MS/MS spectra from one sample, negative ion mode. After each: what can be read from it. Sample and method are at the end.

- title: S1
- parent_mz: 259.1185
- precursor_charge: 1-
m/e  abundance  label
259.119  1.000  precursor
87.009  0.862  C3H3O3- (C9H16O3 lost)
59.014  0.596  C2H3O2-
//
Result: Ion formula C12H19O6-; adduct and structure open. Confidence 0.98. Eluted at 17.2 min. Energy setting: 30.

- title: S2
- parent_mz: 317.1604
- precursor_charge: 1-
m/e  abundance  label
59.014  1.000  C2H3O2-
99.046  0.475  C5H7O2-
57.035  0.285  C3H5O-
113.061  0.225  C6H9O2-
148.853  0.206
55.890  0.188
296.091  0.173
//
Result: Ion formula C15H25O7-; adduct and structure open. Confidence 0.92. Eluted at 17.2 min. Energy setting: 30.

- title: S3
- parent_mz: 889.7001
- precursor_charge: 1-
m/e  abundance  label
815.665  1.000  C46H92N2O7P- (C3H6O2 lost)
168.043  0.415  C4H11NO4P-
816.666  0.190
122.985  0.026
//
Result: Lipid SM 42:1;O3 (C47H95N2O7P, [M+CH3COO]-); chains and positions are not fixed. Confidence 0.96. Eluted at 17.2 min. Energy setting: 30.

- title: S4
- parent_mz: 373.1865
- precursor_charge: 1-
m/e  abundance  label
59.014  1.000  C2H3O2-
87.009  0.410  C3H3O3-
373.187  0.361  precursor
97.065  0.313  C6H9O-
70.000  0.271
//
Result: Ion formula C18H29O8-; adduct and structure open. Confidence 0.96. Eluted at 17.2 min. Energy setting: 30.

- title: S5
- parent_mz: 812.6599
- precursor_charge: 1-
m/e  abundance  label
632.599  1.000  C41H78NO3- (C6H12O6 lost)
89.024  0.594  C3H5O3-
101.024  0.548  C4H5O3-
650.609  0.537  C41H80NO4- (C6H10O5 lost)
812.657  0.505  precursor
119.035  0.497  C4H7O4-
113.024  0.271  C5H5O3-
337.349  0.137
266.248  0.134  C17H32NO-
408.382  0.126
179.056  0.114  C6H11O6-
383.352  0.108  C24H47O3-
305.248  0.083  C20H33O2-
633.603  0.083
306.254  0.079
189.041  0.073  C7H9O6-
143.035  0.070  C6H7O4-
225.223  0.056  C15H29O-
143.072  0.052  C7H11O3-
161.046  0.051  C6H9O5-
651.619  0.047
307.256  0.047
//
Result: Lipid HexCer 41:1;O3 (C47H91NO9, [M-H]-); chains and positions are not fixed. Confidence 0.97. Eluted at 17.2 min. Energy setting: 30.

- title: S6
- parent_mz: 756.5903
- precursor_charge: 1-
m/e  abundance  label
295.264  1.000  C19H35O2-
756.596  0.167  precursor
307.264  0.108  C20H35O2-
133.050  0.102  C5H9O4-
478.331  0.062  C24H49NO6P-
296.268  0.050
279.234  0.045  C18H31O2-
281.249  0.043  C18H33O2-
131.035  0.034
460.319  0.026
110.903  0.021
//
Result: Ion formula C43H83NO7P-; adduct and structure open. Likely class: Glycerophospholipids. Confidence 0.98. Eluted at 17.3 min. Energy setting: 30.

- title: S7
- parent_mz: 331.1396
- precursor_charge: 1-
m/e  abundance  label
59.014  1.000  C2H3O2-
271.119  0.185  C13H19O6- (C2H4O2 lost)
87.009  0.131  C3H3O3-
53.032  0.107
248.802  0.101
170.074  0.097
74.903  0.095
91.938  0.092
//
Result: Ion formula C15H23O8-; adduct and structure open. Confidence 0.99. Eluted at 17.3 min. Energy setting: 30.

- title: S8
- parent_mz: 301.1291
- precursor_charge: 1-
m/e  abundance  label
59.014  1.000  C2H3O2-
87.009  0.367  C3H3O3-
66.891  0.249
58.008  0.234
//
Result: Ion formula C14H21O7-; adduct and structure open. Confidence 0.90. Eluted at 17.3 min. Energy setting: 30.

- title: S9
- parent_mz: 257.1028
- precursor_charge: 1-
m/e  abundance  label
257.103  1.000  precursor
153.093  0.893  C9H13O2- (C3H4O4 lost)
87.009  0.825  C3H3O3- (C9H14O3 lost)
137.061  0.618  C8H9O2- (C4H8O4 lost)
//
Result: Ion formula C12H17O6-; adduct and structure open. Confidence 0.99. Eluted at 17.3 min. Energy setting: 30.

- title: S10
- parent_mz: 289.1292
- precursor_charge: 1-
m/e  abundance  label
59.014  1.000  C2H3O2-
60.017  0.089
289.132  0.073  precursor
111.045  0.061  C6H7O2- (C7H14O5 lost)
61.000  0.058
259.148  0.056
//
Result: Ion formula C13H21O7-; adduct and structure open. Confidence 0.90. Eluted at 17.3 min. Energy setting: 30.

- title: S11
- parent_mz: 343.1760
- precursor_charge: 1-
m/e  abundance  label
59.014  1.000  C2H3O2-
263.135  0.306
113.061  0.281  C6H9O2-
//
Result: Ion formula C17H27O7-; adduct and structure open. Confidence 0.95. Eluted at 17.3 min. Energy setting: 30.

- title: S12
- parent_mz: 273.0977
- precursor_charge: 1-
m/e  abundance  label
213.078  1.000  C10H13O5- (C2H4O2 lost)
59.014  0.943  C2H3O2-
273.099  0.544  precursor
87.009  0.488  C3H3O3- (C9H14O4 lost)
169.088  0.369  C9H13O3- (C3H4O4 lost)
//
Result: Ion formula C12H17O7-; adduct and structure open. Confidence 0.99. Eluted at 17.3 min. Energy setting: 30.

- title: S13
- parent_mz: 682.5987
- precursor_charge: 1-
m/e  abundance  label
622.578  1.000  C39H76NO4- (C2H4O2 lost)
623.581  0.144
380.353  0.069  C24H46NO2-
574.557  0.054  C38H72NO2- (C3H8O4 lost)
309.316  0.040  C21H41O-
254.249  0.040
355.321  0.031
604.569  0.030
396.348  0.028
354.338  0.021
284.259  0.021
//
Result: Ion formula C41H80NO6-; adduct and structure open. Confidence 1.00. Eluted at 17.3 min. Energy setting: 30.

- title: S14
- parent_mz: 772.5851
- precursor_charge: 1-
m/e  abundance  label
295.264  1.000  C19H35O2-
281.248  0.637  C18H33O2-
297.280  0.346  C19H37O2-
253.218  0.300  C16H29O2-
772.590  0.227  precursor
311.296  0.191  C20H39O2-
148.952  0.174  C2NO5P-•
339.325  0.123
267.232  0.117
296.269  0.109
140.012  0.087  C2H7NO4P-
309.281  0.062
325.310  0.045
494.329  0.044
117.019  0.042  C4H5O4-
282.252  0.041
298.282  0.031
532.376  0.031
320.857  0.029
196.039  0.029
654.612  0.026
323.057  0.024
//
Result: Lipid: PE 38:1 (C43H84NO8P, [M-H]-). Sum composition; the individual chains are not resolved. Eluted at 17.3 min. Energy setting: 30.

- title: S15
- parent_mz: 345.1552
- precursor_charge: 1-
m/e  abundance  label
59.014  1.000  C2H3O2-
113.061  0.232  C6H9O2-
345.156  0.223  precursor
290.299  0.168
139.907  0.156
//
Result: Ion formula C16H25O8-; adduct and structure open. Confidence 0.97. Eluted at 17.3 min. Energy setting: 30.

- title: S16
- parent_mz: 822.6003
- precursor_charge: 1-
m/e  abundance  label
303.233  1.000  C20H31O2-
339.328  0.494  C22H43O2-
822.609  0.094  precursor
259.242  0.081
274.745  0.077
534.462  0.076
742.831  0.072
167.796  0.069
//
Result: Likely formula C47H86NO8P ([M-H]-, ion C47H85NO8P-). Likely class: Glycerophospholipids. Confidence 0.97. Eluted at 17.3 min. Energy setting: 30.

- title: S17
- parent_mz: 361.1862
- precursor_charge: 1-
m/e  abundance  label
59.014  1.000  C2H3O2-
99.045  0.213  C5H7O2-
235.887  0.192
326.017  0.180
114.027  0.147
//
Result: Ion formula C17H29O8-; adduct and structure open. Confidence 0.93. Eluted at 17.3 min. Energy setting: 30.

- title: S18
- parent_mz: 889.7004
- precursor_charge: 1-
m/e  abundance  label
815.664  1.000  C46H92N2O7P- (C3H6O2 lost)
168.043  0.435  C4H11NO4P-
816.667  0.194
815.862  0.033
122.985  0.032
547.109  0.023
116.131  0.021
//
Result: Lipid SM 42:1;O3 (C47H95N2O7P, [M+CH3COO]-); chains and positions are not fixed. Confidence 0.96. Eluted at 17.3 min. Energy setting: 30.

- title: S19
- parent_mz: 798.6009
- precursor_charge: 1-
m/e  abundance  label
307.264  1.000  C20H35O2-
311.296  0.356  C20H39O2-
798.602  0.152  precursor
295.265  0.079
143.036  0.077  C6H7O4-
508.342  0.072
141.017  0.070
308.267  0.049
281.249  0.048  C18H33O2-
140.012  0.048  C2H7NO4P-
217.770  0.038
172.067  0.032
//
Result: Level 3: PE 20:0_20:2 | C45H86NO8P | [M-H]-. Chain lengths come from the fragments; sn-positions and double-bond positions are open. Eluted at 17.3 min. Energy setting: 30.

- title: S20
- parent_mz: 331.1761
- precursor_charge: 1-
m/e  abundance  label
59.014  1.000  C2H3O2-
271.120  0.134
87.009  0.107  C3H3O3-
85.929  0.071
//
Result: Ion formula C16H27O7-; adduct and structure open. Confidence 0.98. Eluted at 17.3 min. Energy setting: 30.

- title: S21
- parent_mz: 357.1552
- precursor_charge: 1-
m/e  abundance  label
59.014  1.000  C2H3O2-
87.009  0.508  C3H3O3-
143.071  0.373  C7H11O3-
351.147  0.344
102.082  0.330
73.029  0.305  C3H5O2-
97.923  0.284
//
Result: Ion formula C17H25O8-; adduct and structure open. Confidence 0.96. Eluted at 17.3 min. Energy setting: 30.

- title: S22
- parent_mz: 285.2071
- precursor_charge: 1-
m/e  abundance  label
59.014  1.000  C2H3O2-
285.207  0.911  precursor
56.053  0.263
93.897  0.258
96.041  0.236
//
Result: Ion formula C16H29O4-; adduct and structure open. Confidence 0.91. Eluted at 17.3 min. Energy setting: 30.

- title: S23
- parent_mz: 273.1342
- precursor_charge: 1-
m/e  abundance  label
59.014  1.000  C2H3O2-
273.136  0.900  precursor
213.077  0.661  C10H13O5- (C3H8O lost)
87.009  0.605  C3H3O3- (C10H18O3 lost)
169.088  0.437
101.872  0.249
//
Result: Ion formula C13H21O6-; adduct and structure open. Confidence 0.99. Eluted at 17.4 min. Energy setting: 30.

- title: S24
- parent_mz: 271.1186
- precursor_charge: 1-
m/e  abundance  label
271.119  1.000  precursor
59.014  0.421  C2H3O2-
87.009  0.374  C3H3O3- (C10H16O3 lost)
//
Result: Ion formula C13H19O6-; adduct and structure open. Confidence 0.98. Eluted at 17.4 min. Energy setting: 30.

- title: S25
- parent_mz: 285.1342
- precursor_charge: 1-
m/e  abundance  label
59.014  1.000  C2H3O2-
87.009  0.391  C3H3O3- (C11H18O3 lost)
121.029  0.369  C7H5O2- (C7H16O4 lost)
//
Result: Ion formula C14H21O6-; adduct and structure open. Confidence 0.99. Eluted at 17.4 min. Energy setting: 30.

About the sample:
Sample origin: Caenorhabditis elegans
Mass spectrometer: Thermo Orbitrap ID-X Tribrid
Preparation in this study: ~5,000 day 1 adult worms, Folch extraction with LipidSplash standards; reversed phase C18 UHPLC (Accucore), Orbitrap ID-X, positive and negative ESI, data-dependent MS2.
Sample: material: whole worms (day 1 adults); genotype: wild type; method: negative mode lipidomics, C18; medium: NGM plates with OP50, 51 mM NaCl; time: day 1 adult
Study: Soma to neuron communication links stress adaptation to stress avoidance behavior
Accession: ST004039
